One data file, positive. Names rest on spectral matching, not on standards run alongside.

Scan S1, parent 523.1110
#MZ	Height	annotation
93.057	2
108.044	100	C6H6NO+
184.073	4
412.043	14
430.055	3
487.086	3
504.093	4
505.100	14	C16H16F3N8O8+ (loss of H2O)
523.106	15	precursor
ID: Ion C16H18F3N8O9+; neutral C16H17F3N8O9, RDBE 11; structure open. Observed at 2.8 min.

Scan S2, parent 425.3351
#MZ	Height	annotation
196.169	13	C12H22NO+
198.148	6	C11H20NO2+
209.200	7	C13H25N2+
210.184	100	C13H24NO+
213.195	7	C12H25N2O+
227.211	42	C13H27N2O+
389.314	10	C24H41N2O2+ (loss of 2 H2O)
390.298	7	C24H40NO3+ (loss of H2O + NH3)
407.324	6	C24H43N2O3+ (loss of H2O)
408.308	6	C24H42NO4+ (loss of NH3)
ID: Ion formula C24H45N2O4+; adduct and structure open. (p = 0.91). Observed at 8.9 min.

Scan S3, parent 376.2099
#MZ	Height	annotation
135.080	40	C9H11O+
161.095	14	C11H13O+
173.095	7	C12H13O+
191.106	100	C12H15O2+ (piece *C(C)(C)c1ccc(OCC2CO2)cc1)
209.116	88	C12H17O3+ (piece *C(C)(C)c1ccc(OCC(O)CO)cc1)
ID: Level 2: Bisphenol A (2,3-dihydroxypropyl) glycidyl ether | C21H26O5 | [M+NH4]+ | CC(C)(c1ccc(OCC(O)CO)cc1)c1ccc(OCC2CO2)cc1 Regioisomers cannot be ruled out by MS2. Observed at 9.3 min.

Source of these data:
Source: Homo sapiens
Acquired on: LTQ Orbitrap Velos
Preparation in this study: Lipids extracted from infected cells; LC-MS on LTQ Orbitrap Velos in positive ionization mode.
Dose: MOI 5
Method: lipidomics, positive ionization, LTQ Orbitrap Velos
Material: cells
Treatment: mock infection
Strain: 2B4
Time: 48 h post-infection
Dataset: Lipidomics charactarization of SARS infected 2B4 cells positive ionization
Keywords: proteomics
